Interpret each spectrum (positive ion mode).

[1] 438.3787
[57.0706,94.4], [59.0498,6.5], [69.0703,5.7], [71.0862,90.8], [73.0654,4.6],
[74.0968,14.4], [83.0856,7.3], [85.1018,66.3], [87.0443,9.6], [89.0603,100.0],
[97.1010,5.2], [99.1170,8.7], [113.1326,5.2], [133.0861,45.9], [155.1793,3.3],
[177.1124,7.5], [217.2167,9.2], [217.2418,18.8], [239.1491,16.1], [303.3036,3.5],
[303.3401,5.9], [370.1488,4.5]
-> C23H52NO6+; most likely C23H48O6 as [M+NH4]+. No structure assigned. Estimated probability 0.95. Observed at 10.4 min.
Structure candidates for C23H48O6 [M+NH4]+, most likely first: 2-[2-[2-[2-(2-tridecoxyethoxy)ethoxy]ethoxy]ethoxy]ethanol, CCCCCCCCCCCCCOCCOCCOCCOCCOCCO (0.30) | other (0.70)

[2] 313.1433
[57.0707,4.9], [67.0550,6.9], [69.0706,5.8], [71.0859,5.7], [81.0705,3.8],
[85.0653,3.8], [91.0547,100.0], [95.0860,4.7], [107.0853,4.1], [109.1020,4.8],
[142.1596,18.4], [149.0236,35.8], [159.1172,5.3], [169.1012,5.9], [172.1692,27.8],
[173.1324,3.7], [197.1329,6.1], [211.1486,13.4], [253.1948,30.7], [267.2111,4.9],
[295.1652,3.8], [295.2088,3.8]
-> C19H21O4+; most likely C19H20O4 as [M+H]+. No structure assigned. Likely class: Benzene and substituted derivatives. Estimated probability 0.91. Observed at 10.2 min.

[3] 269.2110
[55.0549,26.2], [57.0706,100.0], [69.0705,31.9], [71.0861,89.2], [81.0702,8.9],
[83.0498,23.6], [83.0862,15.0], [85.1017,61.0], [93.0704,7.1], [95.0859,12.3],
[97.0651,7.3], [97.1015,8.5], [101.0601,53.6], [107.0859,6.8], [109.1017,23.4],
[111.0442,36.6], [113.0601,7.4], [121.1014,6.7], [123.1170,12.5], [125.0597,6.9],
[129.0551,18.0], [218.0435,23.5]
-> Fragments: 111.0442 C6H7O2+, 101.0601 C5H9O2+, 85.1017 C6H13+, 71.0861 C5H11+, 69.0705 C5H9+, 57.0706 C4H9+. The ion is C16H29O3+. Estimated probability 0.99. Observed at 10.2 min.

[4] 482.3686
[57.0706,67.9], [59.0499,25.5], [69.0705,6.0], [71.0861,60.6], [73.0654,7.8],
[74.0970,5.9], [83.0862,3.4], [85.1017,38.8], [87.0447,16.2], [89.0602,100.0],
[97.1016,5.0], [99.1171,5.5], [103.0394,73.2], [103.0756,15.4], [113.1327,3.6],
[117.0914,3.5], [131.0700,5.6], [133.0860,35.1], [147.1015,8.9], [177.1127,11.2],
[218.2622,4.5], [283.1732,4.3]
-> C24H52NO8+; most likely C24H48O8 as [M+NH4]+. No structure assigned. Estimated probability 0.98. Observed at 10.5 min.
Structure candidates for C24H48O8 [M+NH4]+, most likely first: 3,6,9,12,15,18-Hexaoxatriacontanoic acid, CCCCCCCCCCCCOCCOCCOCCOCCOCCOCC(=O)O (0.24) | CCCCCCCCOCCOCCOCCOCCOCCOCC(=O)OC(C)(C)C (0.07) | other (0.69)

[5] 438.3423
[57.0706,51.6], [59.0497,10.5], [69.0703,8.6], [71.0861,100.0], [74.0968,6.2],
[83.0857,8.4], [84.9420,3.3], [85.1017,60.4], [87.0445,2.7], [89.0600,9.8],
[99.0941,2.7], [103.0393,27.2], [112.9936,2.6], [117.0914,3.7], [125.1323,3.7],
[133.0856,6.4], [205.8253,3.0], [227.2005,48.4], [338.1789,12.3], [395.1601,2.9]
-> C22H48NO7+; most likely C22H44O7 as [M+NH4]+. No structure assigned. Estimated probability 0.98. Observed at 10.2 min.

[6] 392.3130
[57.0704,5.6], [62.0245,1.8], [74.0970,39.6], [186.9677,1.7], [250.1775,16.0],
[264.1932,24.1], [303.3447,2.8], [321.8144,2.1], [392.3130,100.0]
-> The ion is C22H43NNaO3+. Another ion of the same compound would help confirm this. Estimated probability 0.94. Observed at 10.1 min.

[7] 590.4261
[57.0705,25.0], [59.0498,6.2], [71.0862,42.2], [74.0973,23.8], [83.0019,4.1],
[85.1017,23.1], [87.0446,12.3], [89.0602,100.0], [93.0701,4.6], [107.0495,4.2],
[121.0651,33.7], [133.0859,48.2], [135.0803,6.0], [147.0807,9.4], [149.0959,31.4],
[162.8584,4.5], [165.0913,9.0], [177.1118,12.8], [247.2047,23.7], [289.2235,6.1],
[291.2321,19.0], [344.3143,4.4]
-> Main product ions: 149.0959 C10H13O+, 121.0651 C8H9O+, 71.0862 C5H11+. The ion is C31H60NO9+. Estimated probability 1.00. Observed at 10.3 min.

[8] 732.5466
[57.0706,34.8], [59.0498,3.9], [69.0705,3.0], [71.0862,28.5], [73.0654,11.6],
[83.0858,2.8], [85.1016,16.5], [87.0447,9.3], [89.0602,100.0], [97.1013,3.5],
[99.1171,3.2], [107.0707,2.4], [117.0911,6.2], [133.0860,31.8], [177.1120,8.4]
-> Fragment formulas: 133.0860 C6H13O3+, 89.0602 C4H9O2+, 85.1016 C6H13+, 73.0654 C4H9O+, 71.0862 C5H11+, 57.0706 C4H9+. C36H78NO13+; most likely C36H74O13 as [M+NH4]+. No structure assigned. Estimated probability 0.91. Observed at 10.4 min.
Structure candidates for C36H74O13 [M+NH4]+, most likely first: CCCCCCCCCCCCOCCOCCOCCOCCOCCOCCOCCOCCOCCOCCOCCOCCO (0.46) | other (0.54)

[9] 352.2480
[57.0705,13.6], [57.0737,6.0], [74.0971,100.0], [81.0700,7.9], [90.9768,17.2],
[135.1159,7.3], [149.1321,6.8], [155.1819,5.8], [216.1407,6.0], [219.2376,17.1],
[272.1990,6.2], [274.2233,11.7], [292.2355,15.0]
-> The ion is C20H34NO4+. Estimated probability 0.92. Observed at 10.3 min.

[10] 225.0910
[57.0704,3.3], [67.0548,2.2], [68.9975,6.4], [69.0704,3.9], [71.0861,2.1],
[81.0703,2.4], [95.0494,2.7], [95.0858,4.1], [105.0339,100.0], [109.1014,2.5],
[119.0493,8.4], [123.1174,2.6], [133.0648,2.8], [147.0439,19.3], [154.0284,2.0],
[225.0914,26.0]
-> The ion is C15H13O2+. Estimated probability 1.00. Observed at 10.2 min.

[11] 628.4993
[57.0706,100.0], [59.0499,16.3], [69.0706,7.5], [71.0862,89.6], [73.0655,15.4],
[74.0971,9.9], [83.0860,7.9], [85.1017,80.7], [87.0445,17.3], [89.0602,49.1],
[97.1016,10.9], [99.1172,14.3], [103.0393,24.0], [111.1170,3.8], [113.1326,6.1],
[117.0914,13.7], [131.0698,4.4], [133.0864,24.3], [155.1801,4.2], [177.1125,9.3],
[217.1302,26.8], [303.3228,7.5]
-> Fragment formulas: 71.0862 C5H11+, 57.0706 C4H9+. The ion is C32H70NO10+. Estimated probability 0.96. Observed at 10.5 min.

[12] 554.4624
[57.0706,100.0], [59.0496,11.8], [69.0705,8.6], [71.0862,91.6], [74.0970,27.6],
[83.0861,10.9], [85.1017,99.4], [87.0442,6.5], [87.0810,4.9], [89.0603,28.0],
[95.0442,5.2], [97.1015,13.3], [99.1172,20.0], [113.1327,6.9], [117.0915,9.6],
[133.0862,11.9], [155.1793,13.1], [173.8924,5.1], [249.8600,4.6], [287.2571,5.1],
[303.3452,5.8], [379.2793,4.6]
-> The ion is C29H64NO8+. Estimated probability 0.99. Observed at 10.7 min.

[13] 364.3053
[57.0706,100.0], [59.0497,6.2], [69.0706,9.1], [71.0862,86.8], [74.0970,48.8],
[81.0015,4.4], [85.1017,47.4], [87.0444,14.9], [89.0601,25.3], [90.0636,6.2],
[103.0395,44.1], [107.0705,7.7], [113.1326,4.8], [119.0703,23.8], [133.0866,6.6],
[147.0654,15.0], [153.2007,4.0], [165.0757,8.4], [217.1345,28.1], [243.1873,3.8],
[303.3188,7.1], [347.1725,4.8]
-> The ion is C19H42NO5+. Estimated probability 0.99. Observed at 10.4 min.

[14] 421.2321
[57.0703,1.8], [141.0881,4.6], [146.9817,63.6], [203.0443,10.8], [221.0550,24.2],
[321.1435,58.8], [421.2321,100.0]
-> Main product ions: 321.1435 C12H27NaO6P+, 221.0550 C6H15NaO5P+, 203.0443 C6H13NaO4P+, 146.9817 C2H5NaO4P+, 141.0881 C6H14NaO2+. C18H39NaO7P+; most likely C18H39O7P as [M+Na]+. No structure assigned. Likely class: Organic phosphoric acids and derivatives. Estimated probability 1.00. Observed at 10.1 min.
Structure candidates for C18H39O7P [M+Na]+, most likely first: Tri(butoxyethyl)phosphate, CCCCOCCOP(=O)(OCCOCCCC)OCCOCCCC (0.17) | other (0.83)

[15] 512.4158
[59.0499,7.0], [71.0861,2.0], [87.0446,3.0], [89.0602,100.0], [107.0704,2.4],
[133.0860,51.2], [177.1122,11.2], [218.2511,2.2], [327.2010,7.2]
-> Fragments: 327.2010 C14H31O8+, 177.1122 C8H17O4+, 133.0860 C6H13O3+, 89.0602 C4H9O2+, 59.0499 C3H7O+. C26H58NO8+; most likely C26H54O8 as [M+NH4]+. No structure assigned. Estimated probability 0.95. Observed at 10.4 min.
Structure candidates for C26H54O8 [M+NH4]+, most likely first: Dodecylheptaglycol, CCCCCCCCCCCCOCCOCCOCCOCCOCCOCCOCCO (0.30) | CCCCCCCCCCC(C)OCCOCCOCCOCCOCCOCCOCCO (in silico) (0.05) | other (0.65)

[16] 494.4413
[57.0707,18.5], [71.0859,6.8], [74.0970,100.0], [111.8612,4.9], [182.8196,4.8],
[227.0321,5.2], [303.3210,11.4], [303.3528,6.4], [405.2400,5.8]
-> Unassigned. Observed at 10.8 min.

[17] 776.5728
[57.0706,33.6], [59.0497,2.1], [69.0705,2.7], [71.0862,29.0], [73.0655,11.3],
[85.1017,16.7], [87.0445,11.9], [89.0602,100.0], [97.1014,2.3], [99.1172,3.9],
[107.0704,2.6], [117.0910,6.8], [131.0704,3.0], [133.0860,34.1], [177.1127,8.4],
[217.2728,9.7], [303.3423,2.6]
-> Peaks explained: 133.0860 C6H13O3+, 89.0602 C4H9O2+, 71.0862 C5H11+, 57.0706 C4H9+. C38H82NO14+; most likely C38H78O14 as [M+NH4]+. No structure assigned. Estimated probability 0.92. Observed at 10.4 min.
Structure candidates for C38H78O14 [M+NH4]+, most likely first: CCCCCCCCCCCCOCCOCCOCCOCCOCCOCCOCCOCCOCCOCCOCCOCCOCCO (0.47) | other (0.53)

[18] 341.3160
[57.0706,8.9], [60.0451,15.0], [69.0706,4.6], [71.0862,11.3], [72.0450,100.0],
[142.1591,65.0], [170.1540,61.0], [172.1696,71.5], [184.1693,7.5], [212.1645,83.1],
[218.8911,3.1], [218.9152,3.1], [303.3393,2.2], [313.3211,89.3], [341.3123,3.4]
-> Peaks explained: 313.3211 C19H41N2O+, 212.1645 C12H22NO2+, 72.0450 C3H6NO+. C20H41N2O2+; most likely C20H40N2O2 as [M+H]+. No structure assigned. Estimated probability 0.92. Observed at 10.3 min.

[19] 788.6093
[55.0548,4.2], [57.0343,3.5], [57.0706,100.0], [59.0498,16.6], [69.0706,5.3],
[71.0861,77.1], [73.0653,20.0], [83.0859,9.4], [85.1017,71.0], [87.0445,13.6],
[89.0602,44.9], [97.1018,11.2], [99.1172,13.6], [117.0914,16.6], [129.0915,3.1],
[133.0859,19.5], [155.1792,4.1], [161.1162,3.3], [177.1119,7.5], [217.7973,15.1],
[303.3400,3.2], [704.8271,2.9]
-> C40H86NO13+; most likely C40H82O13 as [M+NH4]+. No structure assigned. Likely class: Organooxygen compounds. Estimated probability 0.93. Observed at 10.7 min.
Structure candidates for C40H82O13 [M+NH4]+, most likely first: CCCCCCCCCCCCOCC(C)OCC(C)OCC(C)OCC(C)OCCOCCOCCOCCOCCOCCOCCOCCO (in silico) (0.17) | CCCCCCCCCCCCCCCCOCCOCCOCCOCCOCCOCCOCCOCCOCCOCCOCCOCCO (0.03) | other (0.80)

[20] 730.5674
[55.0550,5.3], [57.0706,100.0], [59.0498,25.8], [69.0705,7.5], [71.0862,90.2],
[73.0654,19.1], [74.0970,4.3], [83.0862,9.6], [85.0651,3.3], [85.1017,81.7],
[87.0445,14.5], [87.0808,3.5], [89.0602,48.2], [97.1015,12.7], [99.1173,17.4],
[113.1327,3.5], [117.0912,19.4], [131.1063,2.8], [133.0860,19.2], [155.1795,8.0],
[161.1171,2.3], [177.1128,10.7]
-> C37H80NO12+; most likely C37H76O12 as [M+NH4]+. No structure assigned. Estimated probability 0.97. Observed at 10.6 min.
Structure candidates for C37H76O12 [M+NH4]+, most likely first: CCCCCCCCCCCCOCC(C)OCC(C)OCC(C)OCCOCCOCCOCCOCCOCCOCCOCCO (in silico) (0.12) | CCCCCCCCCCCCCCCOCCOCCOCCOCCOCCOCCOCCOCCOCCOCCOCCO (0.06) | other (0.82)

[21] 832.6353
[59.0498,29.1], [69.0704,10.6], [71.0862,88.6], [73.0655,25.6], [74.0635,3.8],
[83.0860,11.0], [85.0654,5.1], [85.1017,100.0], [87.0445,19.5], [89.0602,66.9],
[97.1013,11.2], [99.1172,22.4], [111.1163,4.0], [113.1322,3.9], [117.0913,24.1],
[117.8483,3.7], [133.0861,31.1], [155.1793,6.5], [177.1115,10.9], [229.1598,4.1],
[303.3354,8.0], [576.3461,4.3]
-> C42H90NO14+; most likely C42H86O14 as [M+NH4]+. No structure assigned. Estimated probability 0.96. Observed at 10.7 min.
Structure candidates for C42H86O14 [M+NH4]+, most likely first: CCCCCCCCCCCCOCC(C)OCC(C)OCC(C)OCC(C)OCCOCCOCCOCCOCCOCCOCCOCCOCCO (in silico) (0.16) | CCCCCCCCCCCCCCCCOCCOCCOCCOCCOCCOCCOCCOCCOCCOCCOCCOCCOCCO (0.06) | other (0.78)

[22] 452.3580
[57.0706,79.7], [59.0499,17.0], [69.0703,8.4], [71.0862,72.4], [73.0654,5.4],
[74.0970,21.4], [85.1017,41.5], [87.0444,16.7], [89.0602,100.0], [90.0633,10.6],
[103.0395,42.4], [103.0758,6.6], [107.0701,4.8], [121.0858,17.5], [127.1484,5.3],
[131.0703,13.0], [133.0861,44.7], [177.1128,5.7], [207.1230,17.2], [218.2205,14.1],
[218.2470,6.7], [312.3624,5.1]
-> The ion is C23H50NO7+. Estimated probability 0.99. Observed at 10.5 min.

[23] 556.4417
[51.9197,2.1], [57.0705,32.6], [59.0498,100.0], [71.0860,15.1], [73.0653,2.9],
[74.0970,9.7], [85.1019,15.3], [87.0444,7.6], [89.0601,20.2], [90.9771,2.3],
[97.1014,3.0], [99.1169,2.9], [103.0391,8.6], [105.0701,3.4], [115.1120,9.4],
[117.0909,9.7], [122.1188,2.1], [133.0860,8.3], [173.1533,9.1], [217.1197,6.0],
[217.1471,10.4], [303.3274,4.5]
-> C28H62NO9+; most likely C28H58O9 as [M+NH4]+. No structure assigned. Estimated probability 0.93. Observed at 10.1 min.
Structure candidates for C28H58O9 [M+NH4]+, most likely first: CCCCOCC(C)OCC(C)OCC(C)OCC(C)OCC(C)OCC(C)OCC(C)OCC(C)O (0.49) | CCCCOC(C)COC(C)COC(C)COC(C)COC(C)COC(C)COC(C)COC(C)CO (0.08) | other (0.43)

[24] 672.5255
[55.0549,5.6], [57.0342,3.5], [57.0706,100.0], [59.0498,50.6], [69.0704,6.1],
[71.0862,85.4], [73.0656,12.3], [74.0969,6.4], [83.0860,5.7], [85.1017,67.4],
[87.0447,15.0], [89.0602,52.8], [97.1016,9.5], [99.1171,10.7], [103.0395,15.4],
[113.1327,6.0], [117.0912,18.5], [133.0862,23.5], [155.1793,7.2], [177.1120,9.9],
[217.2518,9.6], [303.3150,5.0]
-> C34H74NO11+; most likely C34H70O11 as [M+NH4]+. No structure assigned. Likely class: Organooxygen compounds. Estimated probability 0.94. Observed at 10.5 min.
Structure candidates for C34H70O11 [M+NH4]+, most likely first: CCCCCCCCCCOCC(C)OCC(C)OCC(C)OCC(C)OCCOCCOCCOCCOCCOCCO (in silico) (0.15) | other (0.85)

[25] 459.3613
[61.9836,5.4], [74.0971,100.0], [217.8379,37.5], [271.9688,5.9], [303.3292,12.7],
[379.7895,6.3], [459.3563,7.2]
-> No confident match or formula. Observed at 10.9 min.

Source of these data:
Source given for the study: environmental samples
MS platform: Q Exactive HF
Preparation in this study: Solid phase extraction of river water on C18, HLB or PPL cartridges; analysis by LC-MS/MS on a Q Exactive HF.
Material: river water dissolved organic matter
Extract: HLB solid phase extraction
Title: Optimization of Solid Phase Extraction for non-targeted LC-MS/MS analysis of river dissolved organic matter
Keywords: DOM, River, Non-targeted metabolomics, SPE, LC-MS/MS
